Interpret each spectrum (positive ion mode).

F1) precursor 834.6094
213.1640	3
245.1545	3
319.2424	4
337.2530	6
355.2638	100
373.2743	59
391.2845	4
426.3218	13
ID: Composition C48H84NO10+; not identified further. Retention time: 526 s.
Assigned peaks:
m/z 319.2424 C24H31+
m/z 337.2530 C24H33O+
m/z 355.2638 C24H35O2+
m/z 373.2743 C24H37O3+
m/z 426.3218 C24H44NO5+

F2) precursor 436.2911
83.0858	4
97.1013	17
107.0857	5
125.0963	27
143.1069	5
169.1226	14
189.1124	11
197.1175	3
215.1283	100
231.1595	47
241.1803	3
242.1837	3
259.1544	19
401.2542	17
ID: C21H42NO8+; most likely C21H38O8 as [M+NH4]+. No structure assigned. Retention time: 527 s.
Assigned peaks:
m/z 83.0858 C6H11+
m/z 97.1013 C7H13+
m/z 107.0857 C8H11+
m/z 125.0963 C8H13O+
m/z 143.1069 C8H15O2+
m/z 169.1226 C10H17O2+
m/z 189.1124 C9H17O4+
m/z 215.1283 C11H19O4+
m/z 231.1595 C12H23O4+
m/z 259.1544 C13H23O5+
m/z 401.2542 C21H37O7+

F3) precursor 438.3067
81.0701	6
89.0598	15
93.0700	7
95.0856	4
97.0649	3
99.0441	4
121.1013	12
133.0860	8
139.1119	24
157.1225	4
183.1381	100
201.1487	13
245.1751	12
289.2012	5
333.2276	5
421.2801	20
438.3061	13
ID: C21H44NO8+; most likely C21H40O8 as [M+NH4]+. No structure assigned. Retention time: 526 s.
Assigned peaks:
m/z 81.0701 C6H9+
m/z 89.0598 C4H9O2+
m/z 93.0700 C7H9+
m/z 121.1013 C9H13+
m/z 139.1119 C9H15O+
m/z 183.1381 C11H19O2+
m/z 201.1487 C11H21O3+
m/z 245.1751 C13H25O4+
m/z 289.2012 C15H29O5+
m/z 333.2276 C17H33O6+
m/z 421.2801 C21H41O8+
m/z 438.3061 C21H44NO8+ precursor

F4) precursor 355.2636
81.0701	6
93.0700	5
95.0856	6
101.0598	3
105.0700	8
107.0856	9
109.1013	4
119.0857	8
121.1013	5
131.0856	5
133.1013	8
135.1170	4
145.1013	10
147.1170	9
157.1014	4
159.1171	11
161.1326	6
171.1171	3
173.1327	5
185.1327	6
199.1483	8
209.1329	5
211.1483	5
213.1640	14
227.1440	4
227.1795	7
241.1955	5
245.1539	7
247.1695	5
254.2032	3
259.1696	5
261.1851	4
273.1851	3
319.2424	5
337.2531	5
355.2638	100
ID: Composition C24H35O2+; not identified further. Possibly an in-source product of F1. Retention time: 525 s.
Assigned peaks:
m/z 81.0701 C6H9+
m/z 93.0700 C7H9+
m/z 95.0856 C7H11+
m/z 101.0598 C5H9O2+
m/z 105.0700 C8H9+
m/z 107.0856 C8H11+
m/z 109.1013 C8H13+
m/z 119.0857 C9H11+
m/z 121.1013 C9H13+
m/z 131.0856 C10H11+
m/z 135.1170 C10H15+
m/z 145.1013 C11H13+
m/z 147.1170 C11H15+
m/z 157.1014 C12H13+
m/z 159.1171 C12H15+
m/z 161.1326 C12H17+
m/z 171.1171 C13H15+
m/z 173.1327 C13H17+
m/z 185.1327 C14H17+
m/z 199.1483 C15H19+
m/z 209.1329 C16H17+
m/z 211.1483 C16H19+
m/z 213.1640 C16H21+
m/z 227.1440 C16H19O+
m/z 227.1795 C17H23+
m/z 241.1955 C18H25+
m/z 245.1539 C16H21O2+
m/z 247.1695 C16H23O2+
m/z 254.2032 C19H26+•
m/z 259.1696 C17H23O2+
m/z 261.1851 C17H25O2+
m/z 273.1851 C18H25O2+
m/z 319.2424 C24H31+
m/z 337.2531 C24H33O+
m/z 355.2638 C24H35O2+ precursor

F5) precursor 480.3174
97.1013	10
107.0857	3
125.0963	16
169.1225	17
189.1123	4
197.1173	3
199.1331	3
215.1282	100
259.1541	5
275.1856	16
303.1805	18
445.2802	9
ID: C23H46NO9+; most likely C23H42O9 as [M+NH4]+. No structure assigned. Retention time: 524 s.
Assigned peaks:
m/z 97.1013 C7H13+
m/z 125.0963 C8H13O+
m/z 169.1225 C10H17O2+
m/z 189.1123 C9H17O4+
m/z 215.1282 C11H19O4+
m/z 259.1541 C13H23O5+
m/z 275.1856 C14H27O5+
m/z 303.1805 C15H27O6+
m/z 445.2802 C23H41O8+

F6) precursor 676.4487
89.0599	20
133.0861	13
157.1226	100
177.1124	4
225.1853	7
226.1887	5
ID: C31H66NO14+; most likely C31H62O14 as [M+NH4]+. No structure assigned. Retention time: 516 s.
Ranked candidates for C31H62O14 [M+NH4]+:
CCCCCCC(=O)OCCOCCOCCOCCOCCOCCOCCOCCOCCOCCOCCOCCO (48%)
other (52%)
Assigned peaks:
m/z 89.0599 C4H9O2+
m/z 157.1226 C9H17O2+
m/z 225.1853 C14H25O2+

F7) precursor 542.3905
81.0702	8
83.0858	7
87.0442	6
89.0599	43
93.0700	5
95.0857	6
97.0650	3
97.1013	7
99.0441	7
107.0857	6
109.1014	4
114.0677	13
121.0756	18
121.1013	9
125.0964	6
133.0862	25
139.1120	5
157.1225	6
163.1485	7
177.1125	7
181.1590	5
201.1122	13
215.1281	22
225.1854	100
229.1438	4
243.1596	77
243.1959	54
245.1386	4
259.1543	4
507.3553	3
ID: C26H56NO10+; most likely C26H52O10 as [M+NH4]+. No structure assigned. Retention time: 517 s.
Ranked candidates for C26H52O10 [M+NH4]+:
O=C(CCCCCCCCCCCO)OCCOCCOCCOCCOCCOCCOCCO (in silico) (12%)
other (88%)
Assigned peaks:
m/z 81.0702 C6H9+
m/z 83.0858 C6H11+
m/z 87.0442 C4H7O2+
m/z 89.0599 C4H9O2+
m/z 93.0700 C7H9+
m/z 95.0857 C7H11+
m/z 97.1013 C7H13+
m/z 99.0441 C5H7O2+
m/z 107.0857 C8H11+
m/z 121.1013 C9H13+
m/z 125.0964 C8H13O+
m/z 139.1120 C9H15O+
m/z 157.1225 C9H17O2+
m/z 163.1485 C12H19+
m/z 181.1590 C12H21O+
m/z 201.1122 C10H17O4+
m/z 215.1281 C11H19O4+
m/z 225.1854 C14H25O2+
m/z 229.1438 C12H21O4+
m/z 243.1596 C13H23O4+
m/z 243.1959 C14H27O3+
m/z 245.1386 C12H21O5+
m/z 259.1543 C13H23O5+

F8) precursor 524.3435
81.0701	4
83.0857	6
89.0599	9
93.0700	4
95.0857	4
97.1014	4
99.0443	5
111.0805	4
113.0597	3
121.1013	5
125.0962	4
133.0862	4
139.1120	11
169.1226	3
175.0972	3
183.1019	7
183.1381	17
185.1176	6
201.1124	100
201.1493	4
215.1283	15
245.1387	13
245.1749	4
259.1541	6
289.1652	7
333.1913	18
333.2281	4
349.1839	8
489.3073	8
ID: C25H50NO10+; most likely C25H46O10 as [M+NH4]+. No structure assigned. Retention time: 528 s.
Assigned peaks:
m/z 83.0857 C6H11+
m/z 89.0599 C4H9O2+
m/z 99.0443 C5H7O2+
m/z 121.1013 C9H13+
m/z 125.0962 C8H13O+
m/z 139.1120 C9H15O+
m/z 183.1019 C10H15O3+
m/z 183.1381 C11H19O2+
m/z 185.1176 C10H17O3+
m/z 201.1124 C10H17O4+
m/z 215.1283 C11H19O4+
m/z 245.1387 C12H21O5+
m/z 259.1541 C13H23O5+
m/z 289.1652 C14H25O6+
m/z 333.1913 C16H29O7+
m/z 489.3073 C25H45O9+

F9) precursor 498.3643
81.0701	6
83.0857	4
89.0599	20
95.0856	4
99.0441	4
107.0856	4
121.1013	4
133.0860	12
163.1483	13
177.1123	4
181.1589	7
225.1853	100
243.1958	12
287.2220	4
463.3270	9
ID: C24H52NO9+; most likely C24H48O9 as [M+NH4]+. No structure assigned. Retention time: 526 s.
Assigned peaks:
m/z 81.0701 C6H9+
m/z 83.0857 C6H11+
m/z 89.0599 C4H9O2+
m/z 95.0856 C7H11+
m/z 121.1013 C9H13+
m/z 163.1483 C12H19+
m/z 181.1589 C12H21O+
m/z 225.1853 C14H25O2+
m/z 243.1958 C14H27O3+
m/z 463.3270 C24H47O8+

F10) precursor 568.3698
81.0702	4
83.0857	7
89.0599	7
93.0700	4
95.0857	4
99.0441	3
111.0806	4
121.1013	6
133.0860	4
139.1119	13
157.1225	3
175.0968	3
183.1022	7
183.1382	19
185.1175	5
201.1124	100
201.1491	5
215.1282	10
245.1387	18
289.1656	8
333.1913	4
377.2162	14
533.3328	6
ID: C27H54NO11+; most likely C27H50O11 as [M+NH4]+. No structure assigned. Retention time: 527 s.
Assigned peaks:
m/z 83.0857 C6H11+
m/z 89.0599 C4H9O2+
m/z 93.0700 C7H9+
m/z 121.1013 C9H13+
m/z 139.1119 C9H15O+
m/z 183.1022 C10H15O3+
m/z 183.1382 C11H19O2+
m/z 185.1175 C10H17O3+
m/z 201.1124 C10H17O4+
m/z 201.1491 C11H21O3+
m/z 215.1282 C11H19O4+
m/z 245.1387 C12H21O5+
m/z 289.1656 C14H25O6+
m/z 533.3328 C27H49O10+

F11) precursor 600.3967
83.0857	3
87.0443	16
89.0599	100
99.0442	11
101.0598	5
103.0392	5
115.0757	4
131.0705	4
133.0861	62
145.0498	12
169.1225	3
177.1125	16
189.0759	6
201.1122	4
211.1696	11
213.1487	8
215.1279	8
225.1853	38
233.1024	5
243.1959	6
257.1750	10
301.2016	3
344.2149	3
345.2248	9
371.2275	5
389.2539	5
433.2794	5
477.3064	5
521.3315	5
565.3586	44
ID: C28H58NO12+; most likely C28H54O12 as [M+NH4]+. No structure assigned. Retention time: 517 s.
Assigned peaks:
m/z 87.0443 C4H7O2+
m/z 89.0599 C4H9O2+
m/z 99.0442 C5H7O2+
m/z 101.0598 C5H9O2+
m/z 103.0392 C4H7O3+
m/z 115.0757 C6H11O2+
m/z 131.0705 C6H11O3+
m/z 145.0498 C6H9O4+
m/z 189.0759 C8H13O5+
m/z 211.1696 C13H23O2+
m/z 213.1487 C12H21O3+
m/z 215.1279 C11H19O4+
m/z 225.1853 C14H25O2+
m/z 233.1024 C10H17O6+
m/z 243.1959 C14H27O3+
m/z 257.1750 C14H25O4+
m/z 371.2275 C16H35O9+
m/z 521.3315 C26H49O10+
m/z 565.3586 C28H53O11+

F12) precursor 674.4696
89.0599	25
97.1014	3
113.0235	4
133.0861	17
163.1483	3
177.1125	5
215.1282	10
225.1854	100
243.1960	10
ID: C32H68NO13+; most likely C32H64O13 as [M+NH4]+. No structure assigned. Retention time: 517 s.
Ranked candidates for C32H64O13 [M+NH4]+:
O=C(CCCCCCCCCCCO)OCCOCCOCCOCCOCCOCCOCCOCCOCCOCCO (in silico) (12%)
O=C(O)CCCCCCCCCCCOCCOCCOCCOCCOCCOCCOCCOCCOCCOCCO (in silico) (3%)
other (85%)
Assigned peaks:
m/z 89.0599 C4H9O2+
m/z 113.0235 C5H5O3+
m/z 215.1282 C11H19O4+
m/z 225.1854 C14H25O2+
m/z 243.1960 C14H27O3+

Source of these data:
Source given for the study: environmental samples
Mass spectrometer: Q Exactive
Material: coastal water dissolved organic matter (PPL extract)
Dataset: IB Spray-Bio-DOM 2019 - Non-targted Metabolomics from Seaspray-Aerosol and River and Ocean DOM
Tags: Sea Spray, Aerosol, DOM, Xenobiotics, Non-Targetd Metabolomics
